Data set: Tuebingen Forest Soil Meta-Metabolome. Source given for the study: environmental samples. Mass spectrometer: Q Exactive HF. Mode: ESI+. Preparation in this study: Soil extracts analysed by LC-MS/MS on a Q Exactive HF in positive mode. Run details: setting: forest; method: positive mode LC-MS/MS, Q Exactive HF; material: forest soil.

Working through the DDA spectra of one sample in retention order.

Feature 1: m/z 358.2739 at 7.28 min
{67.055, 20} (C5H7+)
{74.097, 100} (C4H12N+)
{81.070, 37} (C6H9+)
{93.070, 28} (C7H9+)
{95.086, 40} (C7H11+)
{99.044, 32} (C5H7O2+)
{107.086, 40} (C8H11+)
{109.101, 39} (C8H13+)
{119.086, 23} (C9H11+)
{121.101, 29}
{131.086, 22}
{133.101, 28}
{145.101, 21}
{147.117, 27}
{157.101, 20}
{159.117, 21}
{185.133, 21} (C14H17+)
{255.210, 18} (C19H27+)
Tentative composition C23H36NO2+. Confidence 0.82.

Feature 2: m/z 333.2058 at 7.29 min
{75.045, 100}
{81.070, 65} (C6H9+)
{93.070, 51} (C7H9+)
{95.086, 70} (C7H11+)
{107.049, 44} (C7H7O+)
{107.086, 64} (C8H11+)
{109.101, 51} (C8H13+)
{119.086, 44} (C9H11+)
{121.101, 93}
{123.080, 40} (C8H11O+)
{133.101, 42}
{145.101, 52}
{147.080, 53}
{159.117, 41}
{231.174, 42} (C16H23O+)
{269.190, 57} (C19H25O+)
{315.195, 44}
{333.204, 95} (C20H29O4+ (precursor))
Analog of 7-ethenyl-1,4a,7-trimethyl-6-oxo-2,3,4,8,8a,9,10,10a-octahydrophenanthrene-1-carboxylic acid (C=CC1(C)CC2CCC3C(C)(C(=O)O)CCCC3(C)C2=CC1=O); mass difference +15.9949, +O. (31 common, 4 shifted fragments) Likely C20H28O4, observed as [M+H]+. The formula is firmer than the structure.

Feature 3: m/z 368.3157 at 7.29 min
{57.071, 11} (C4H9+)
{74.097, 100}
{81.070, 9} (C6H9+)
{93.070, 6} (C7H9+)
{95.086, 9} (C7H11+)
{107.086, 8} (C8H11+)
{109.102, 5} (C8H13+)
{119.086, 6} (C9H11+)
{121.101, 16}
{133.101, 5}
{145.065, 11} (C10H9O+)
{145.101, 5}
{161.059, 5}
{163.112, 8} (C11H15O+)
{181.122, 20} (C11H17O2+)
{233.154, 6}
{265.159, 15}
{311.164, 8}
The ion is C22H42NO3+. Confidence 0.99.

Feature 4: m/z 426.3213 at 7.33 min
{57.071, 11} (C4H9+)
{74.097, 100}
{75.100, 4}
{81.070, 5} (C6H9+)
{93.070, 4}
{95.086, 5} (C7H11+)
{107.086, 6} (C8H11+)
{119.086, 4}
{121.101, 3}
{131.085, 4}
{145.065, 12} (C10H9O+)
{267.174, 5}
{295.169, 12}
{313.200, 6}
The ion is C24H44NO5+. Confidence 0.99.

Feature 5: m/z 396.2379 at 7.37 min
{57.071, 12} (C4H9+)
{74.097, 100}
{81.070, 11} (C6H9+)
{93.070, 6} (C7H9+)
{95.086, 8} (C7H11+)
{107.086, 35} (C8H11+)
{109.102, 5} (C8H13+)
{121.101, 16}
{133.101, 5}
{145.101, 5}
{149.096, 17} (C10H13O+)
{167.107, 31} (C10H15O2+)
{179.070, 9} (C10H11O3+)
{181.122, 43} (C11H17O2+)
{182.126, 7}
{185.096, 17} (C13H13O+)
{187.111, 6} (C13H15O+)
{301.180, 6} (C19H25O3+)
The ion is C21H34NO6+. Confidence 0.97.

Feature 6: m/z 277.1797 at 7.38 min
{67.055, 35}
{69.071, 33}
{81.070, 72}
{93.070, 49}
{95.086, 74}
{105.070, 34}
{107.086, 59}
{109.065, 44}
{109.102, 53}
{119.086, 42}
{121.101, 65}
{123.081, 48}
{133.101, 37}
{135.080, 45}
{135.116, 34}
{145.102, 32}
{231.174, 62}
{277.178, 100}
No annotation.

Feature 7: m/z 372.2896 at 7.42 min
{57.071, 10} (C4H9+)
{58.066, 10} (C3H8N+)
{69.070, 4} (C5H9+)
{74.097, 100} (C4H12N+)
{76.076, 7} (C3H10NO+)
{81.071, 6} (C6H9+)
{93.070, 5} (C7H9+)
{95.086, 6} (C7H11+)
{107.086, 7} (C8H11+)
{109.101, 5} (C8H13+)
{121.101, 5}
{133.101, 6}
{145.101, 4}
{149.096, 6} (C10H13O+)
{159.117, 4}
{253.194, 4}
{269.189, 5}
{281.190, 6}
The ion is C24H38NO2+. Confidence 0.98.

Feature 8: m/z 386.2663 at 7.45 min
{57.071, 5} (C4H9+)
{74.097, 44} (C4H12N+)
{81.070, 5} (C6H9+)
{93.070, 3} (C7H9+)
{95.086, 5} (C7H11+)
{105.070, 3} (C8H9+)
{107.086, 4} (C8H11+)
{109.101, 4} (C8H13+)
{119.086, 4} (C9H11+)
{121.101, 4}
{123.117, 3}
{133.101, 3}
{145.100, 3}
{147.080, 3}
{159.117, 3}
{213.127, 3}
{269.190, 9} (C19H25O+)
{386.266, 100} (C22H37NNaO3+ (precursor))
The ion is C22H37NNaO3+. Another ion of the same compound would help confirm this. Confidence 0.98.

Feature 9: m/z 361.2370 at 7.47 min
{69.070, 15} (C5H9+)
{74.097, 17}
{81.070, 18} (C6H9+)
{95.086, 21} (C7H11+)
{107.086, 20} (C8H11+)
{109.101, 14} (C8H13+)
{119.086, 17} (C9H11+)
{121.101, 16}
{145.065, 16} (C10H9O+)
{145.101, 28}
{147.080, 30}
{159.117, 15}
{173.096, 41} (C12H13O+)
{187.112, 100} (C13H15O+)
{188.115, 16}
{191.106, 19} (C12H15O2+)
{283.205, 22} (C20H27O+)
{361.238, 28} (C22H33O4+ (precursor))
C22H33O4+; most likely C22H32O4 as [M+H]+. No structure assigned. Confidence 0.99.

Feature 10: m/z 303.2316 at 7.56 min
{60.045, 70}
{81.070, 55} (C6H9+)
{93.070, 39} (C7H9+)
{95.086, 59} (C7H11+)
{105.070, 34} (C8H9+)
{107.086, 50} (C8H11+)
{109.101, 68} (C8H13+)
{119.086, 40} (C9H11+)
{121.101, 50}
{123.117, 64}
{133.101, 39}
{145.101, 34}
{147.117, 39}
{149.096, 49} (C10H13O+)
{159.117, 36}
{255.210, 100} (C19H27+)
{285.221, 32} (C20H29O+)
{303.232, 61} (C20H31O2+ (precursor))
The ion is C20H31O2+. Confidence 1.00.

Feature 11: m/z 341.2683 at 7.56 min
{69.071, 7} (C5H9+)
{74.097, 23}
{81.070, 12} (C6H9+)
{93.070, 7} (C7H9+)
{95.086, 24} (C7H11+)
{105.070, 5} (C8H9+)
{107.086, 10} (C8H11+)
{109.102, 18} (C8H13+)
{119.086, 7} (C9H11+)
{121.101, 13}
{133.102, 7}
{135.117, 13}
{137.059, 9} (C8H9O2+)
{149.132, 7} (C11H17+)
{191.179, 100} (C14H23+)
{192.183, 16}
{265.160, 6}
{325.214, 23}
C20H37O4+; most likely C20H36O4 as [M+H]+. No structure assigned. Confidence 0.95.

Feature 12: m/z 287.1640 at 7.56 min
{81.070, 5}
{95.086, 7}
{107.086, 5} (C8H11+)
{109.101, 6}
{119.086, 5} (C9H11+)
{131.085, 4}
{133.101, 4}
{143.085, 5}
{145.101, 6}
{159.080, 100} (C11H11O+)
{159.115, 4}
{160.084, 13}
{171.080, 14} (C12H11O+)
{185.096, 16} (C13H13O+)
{241.159, 8} (C17H21O+)
{241.195, 5}
{259.205, 4}
{287.164, 19} (C18H23O3+ (precursor))
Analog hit: 1,4a-dimethyl-9-oxo-7-propan-2-yl-3,4,10,10a-tetrahydro-2H-phenanthrene-1-carboxylic acid | CC(C)c1ccc2c(c1)C(=O)CC1C(C)(C(=O)O)CCCC21C | [M+H]+ | delta -28.0313 | -C2H4. (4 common, 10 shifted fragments) Ion C18H23O3+, neutral C18H22O3. The formula is firmer than the structure.

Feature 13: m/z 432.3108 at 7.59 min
{57.071, 32} (C4H9+)
{67.055, 16} (C5H7+)
{69.070, 11} (C5H9+)
{74.097, 100}
{81.070, 27} (C6H9+)
{83.086, 11} (C6H11+)
{93.070, 16} (C7H9+)
{95.086, 24} (C7H11+)
{105.070, 7} (C8H9+)
{107.086, 13} (C8H11+)
{109.102, 14} (C8H13+)
{119.086, 7} (C9H11+)
{121.101, 15}
{123.117, 7}
{135.117, 10}
{149.133, 7} (C11H17+)
{361.310, 13} (C24H41O2+)
{379.321, 7}
The ion is C26H42NO4+. Confidence 1.00.

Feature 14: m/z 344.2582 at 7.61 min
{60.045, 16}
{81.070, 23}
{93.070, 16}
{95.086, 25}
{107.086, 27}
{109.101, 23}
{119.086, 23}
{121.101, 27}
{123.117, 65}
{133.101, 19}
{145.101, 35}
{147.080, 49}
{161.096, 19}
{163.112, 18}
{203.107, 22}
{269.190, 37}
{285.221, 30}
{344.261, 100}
Not annotated.

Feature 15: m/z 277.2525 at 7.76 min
{55.055, 32} (C4H7+)
{57.071, 33} (C4H9+)
{67.055, 45} (C5H7+)
{69.071, 88} (C5H9+)
{81.070, 100} (C6H9+)
{93.070, 68} (C7H9+)
{95.086, 98} (C7H11+)
{105.070, 33} (C8H9+)
{107.086, 75} (C8H11+)
{109.065, 35} (C7H9O+)
{109.101, 79} (C8H13+)
{119.086, 39} (C9H11+)
{121.101, 92}
{123.117, 32}
{133.101, 38}
{135.117, 51}
{149.132, 89} (C11H17+)
{195.117, 70}
The ion is C19H33O+. Confidence 1.00.
Candidates, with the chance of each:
CCCCCC(O)C=CC=CCCCCCCCC(C)=O as [M+H-H2O]+ (in silico), p=0.12
5alpha-Androstan-3beta-ol, CC12CCCC1C1CCC3CC(O)CCC3(C)C1CC2 as [M+H]+, p=0.03
not listed, p=0.85

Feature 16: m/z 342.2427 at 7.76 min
{81.070, 12} (C6H9+)
{95.086, 24} (C7H11+)
{109.101, 11} (C8H13+)
{129.070, 9} (C10H9+)
{157.101, 100}
{158.104, 14}
{169.101, 14} (C13H13+)
{171.117, 72}
{172.120, 11}
{181.101, 9} (C14H13+)
{183.117, 26} (C14H15+)
{185.132, 14} (C14H17+)
{195.117, 18} (C15H15+)
{209.132, 26} (C16H17+)
{223.148, 8} (C17H19+)
{265.195, 29} (C20H25+)
{266.198, 7}
{283.205, 28} (C20H27O+)
The ion is C22H32NO2+. Class: Prenol lipids. Confidence 0.99.

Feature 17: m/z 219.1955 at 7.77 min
{55.055, 44} (C4H7+)
{57.071, 98} (C4H9+)
{81.070, 13} (C6H9+)
{83.086, 17} (C6H11+)
{89.060, 100}
{93.070, 11} (C7H9+)
{95.086, 16} (C7H11+)
{101.097, 35} (C6H13O+)
{105.070, 12}
{107.071, 13} (C4H11O3+)
{107.086, 15} (C8H11+)
{109.101, 14} (C8H13+)
{119.086, 15}
{121.101, 10}
{133.101, 12}
{145.101, 10}
{159.117, 15}
{161.132, 15}
C12H27O3+; most likely C12H26O3 as [M+H]+. No structure assigned. Class: Organooxygen compounds. Confidence 0.94.
Candidates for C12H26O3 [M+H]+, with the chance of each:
1-[2-(2-butoxyethoxy)ethoxy]butane, CCCCOCCOCCOCCCC, p=0.48
not listed, p=0.52

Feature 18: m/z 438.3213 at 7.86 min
{57.071, 10} (C4H9+)
{74.097, 100}
{75.100, 4}
{81.070, 3}
{95.086, 4} (C7H11+)
{107.086, 5} (C8H11+)
{121.101, 4}
{167.107, 4}
{181.122, 5} (C11H17O2+)
{191.179, 11} (C14H23+)
{243.211, 3}
{289.252, 5}
The ion is C25H44NO5+. Confidence 0.98.

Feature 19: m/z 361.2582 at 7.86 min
{57.071, 45} (C4H9+)
{67.055, 50} (C5H7+)
{69.071, 50} (C5H9+)
{74.097, 87}
{81.070, 90} (C6H9+)
{83.086, 51} (C6H11+)
{93.070, 62} (C7H9+)
{95.086, 100} (C7H11+)
{105.070, 36} (C8H9+)
{107.086, 79} (C8H11+)
{109.101, 80} (C8H13+)
{119.086, 37} (C9H11+)
{121.101, 92}
{123.117, 37}
{133.101, 56}
{135.117, 57}
{147.117, 44}
{149.133, 40} (C11H17+)
C19H37O6+; most likely C19H36O6 as [M+H]+. No structure assigned. Confidence 0.96.

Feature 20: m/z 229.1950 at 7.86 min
{69.070, 13} (C5H9+)
{81.070, 13} (C6H9+)
{93.070, 12} (C7H9+)
{95.086, 14} (C7H11+)
{105.070, 15} (C8H9+)
{107.086, 12} (C8H11+)
{119.086, 17} (C9H11+)
{121.101, 13}
{131.086, 22}
{133.101, 13}
{145.101, 27}
{147.117, 13}
{159.117, 59}
{171.117, 14}
{173.132, 81}
{174.137, 13}
{187.148, 16} (C14H19+)
{229.195, 100} (C17H25+ (precursor))
The ion is C17H25+. Confidence 1.00.

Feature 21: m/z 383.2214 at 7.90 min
{74.097, 44}
{81.070, 16} (C6H9+)
{86.060, 9}
{95.086, 40} (C7H11+)
{109.101, 17} (C8H13+)
{142.087, 9}
{143.085, 11} (C11H11+)
{157.101, 55}
{169.101, 21} (C13H13+)
{171.117, 39}
{181.101, 20} (C14H13+)
{183.117, 23} (C14H15+)
{195.117, 100} (C15H15+)
{196.120, 17}
{197.133, 12} (C15H17+)
{209.132, 34} (C16H17+)
{223.148, 25} (C17H19+)
{265.195, 35} (C20H25+)
The ion is C24H31O4+. Class: Prenol lipids. Confidence 0.99.

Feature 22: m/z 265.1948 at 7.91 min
{55.055, 13} (C4H7+)
{67.055, 12} (C5H7+)
{69.071, 15} (C5H9+)
{81.070, 25} (C6H9+)
{95.086, 48} (C7H11+)
{107.086, 14} (C8H11+)
{109.102, 20} (C8H13+)
{157.101, 17}
{169.101, 28} (C13H13+)
{171.117, 12}
{181.101, 19} (C14H13+)
{183.117, 22} (C14H15+)
{195.117, 100} (C15H15+)
{196.120, 17}
{209.133, 24} (C16H17+)
{211.112, 14}
{223.148, 17} (C17H19+)
{265.194, 34} (C20H25+ (precursor))
The ion is C20H25+. Confidence 1.00.
Candidates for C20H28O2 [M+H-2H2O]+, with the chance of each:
C=C(C)c1ccc2c(c1)C(O)CC1C(C)(CO)CCCC21C, p=0.13
not listed, p=0.87

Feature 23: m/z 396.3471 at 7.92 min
{55.055, 9} (C4H7+)
{57.071, 11} (C4H9+)
{67.055, 5} (C5H7+)
{69.070, 4} (C5H9+)
{74.097, 100}
{75.100, 5}
{81.070, 11} (C6H9+)
{83.050, 6} (C5H7O+)
{93.070, 5} (C7H9+)
{95.086, 12} (C7H11+)
{101.060, 24} (C5H9O2+)
{107.086, 7} (C8H11+)
{109.101, 7} (C8H13+)
{121.101, 5}
{133.101, 3}
{149.096, 4}
{181.122, 4} (C11H17O2+)
{185.096, 5}
The ion is C24H46NO3+. Confidence 1.00.

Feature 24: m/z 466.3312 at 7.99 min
{55.055, 7} (C4H7+)
{57.071, 16} (C4H9+)
{69.070, 44} (C5H9+)
{74.097, 100} (C4H12N+)
{81.070, 14} (C6H9+)
{83.086, 12} (C6H11+)
{93.070, 10} (C7H9+)
{95.086, 13} (C7H11+)
{105.070, 7} (C8H9+)
{107.086, 14} (C8H11+)
{109.102, 9} (C8H13+)
{119.085, 7} (C9H11+)
{121.101, 8}
{145.101, 8}
{159.117, 7}
{265.158, 12}
{283.168, 14}
{466.332, 11} (C30H44NO3+ (precursor))
Tentative composition C30H44NO3+. Another ion of the same compound would help confirm this. Confidence 0.71.

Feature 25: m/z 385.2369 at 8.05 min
{57.071, 17} (C4H9+)
{67.055, 19} (C5H7+)
{74.097, 85}
{81.070, 34} (C6H9+)
{93.070, 30} (C7H9+)
{95.086, 31} (C7H11+)
{105.070, 16} (C8H9+)
{107.086, 27} (C8H11+)
{119.086, 17} (C9H11+)
{121.101, 24}
{133.101, 17}
{143.086, 19} (C11H11+)
{145.101, 20}
{147.117, 18}
{157.101, 21}
{171.117, 100}
{172.120, 17}
{185.132, 15} (C14H17+)
The ion is C24H33O4+. Class: Prenol lipids. Confidence 0.99.

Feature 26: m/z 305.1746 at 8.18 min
{69.034, 28}
{69.071, 23}
{81.070, 37} (C6H9+)
{93.070, 29} (C7H9+)
{95.086, 40} (C7H11+)
{107.086, 41} (C8H11+)
{109.101, 54} (C8H13+)
{121.029, 29}
{121.101, 26}
{163.075, 89} (C10H11O2+)
{163.148, 23} (C12H19+)
{175.112, 100} (C12H15O+)
{189.091, 21} (C12H13O2+)
{199.148, 22} (C15H19+)
{227.143, 58} (C16H19O+)
{245.154, 99} (C16H21O2+)
{246.157, 22}
{305.174, 65} (C18H25O4+ (precursor))
Level 3: related to the [M+H-H2O]+ ion of 12,15-dihydroxy-7-methyl-8-oxabicyclo[11.3.0]hexadeca-2,10-dien-9-one, CC1CCCC=CC2CC(O)CC2C(O)C=CC(=O)O1, with +C2H2O (+42.0106 Da). 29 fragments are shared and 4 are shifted. Ion formula C18H25O4+. The link is tentative.

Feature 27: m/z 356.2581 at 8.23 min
{57.071, 12} (C4H9+)
{69.070, 7} (C5H9+)
{74.097, 100} (C4H12N+)
{81.070, 12} (C6H9+)
{93.070, 8} (C7H9+)
{95.086, 14} (C7H11+)
{105.070, 8} (C8H9+)
{107.086, 10} (C8H11+)
{109.065, 7} (C7H9O+)
{109.101, 7} (C8H13+)
{119.086, 8} (C9H11+)
{121.101, 9}
{133.101, 9}
{159.117, 10}
{203.106, 7}
{211.148, 10} (C16H19+)
{253.195, 24} (C19H25+)
{299.200, 8}
The ion is C23H34NO2+. Confidence 0.97.

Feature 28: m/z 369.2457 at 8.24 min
{69.071, 15} (C5H9+)
{81.070, 22} (C6H9+)
{93.070, 22} (C7H9+)
{95.086, 46} (C7H11+)
{105.070, 36} (C8H9+)
{107.086, 29} (C8H11+)
{109.102, 39} (C8H13+)
{119.053, 64} (C5H11OS+)
{119.086, 23} (C9H11+)
{121.101, 14}
{133.101, 16}
{135.047, 29} (C5H11O2S+)
{147.117, 26}
{161.132, 39} (C12H17+)
{175.148, 22} (C13H19+)
{203.179, 100} (C15H23+)
{204.183, 17}
{369.246, 87} (C21H37O3S+ (precursor))
Tentative composition C21H37O3S+. Confidence 0.77.

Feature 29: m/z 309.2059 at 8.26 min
{55.019, 24} (C3H3O+)
{55.055, 29} (C4H7+)
{67.055, 27} (C5H7+)
{81.070, 43} (C6H9+)
{83.086, 55} (C6H11+)
{93.070, 38} (C7H9+)
{95.086, 93} (C7H11+)
{109.101, 43} (C8H13+)
{111.008, 56} (C5H3O3+)
{111.081, 51} (C7H11O+)
{119.086, 47} (C9H11+)
{133.101, 23}
{137.096, 100} (C9H13O+)
{153.091, 29} (C9H13O2+)
{155.107, 28} (C9H15O2+)
{165.091, 32} (C10H13O2+)
{181.122, 34} (C11H17O2+)
{309.207, 51} (C18H29O4+ (precursor))
The ion is C18H29O4+. Confidence 1.00.
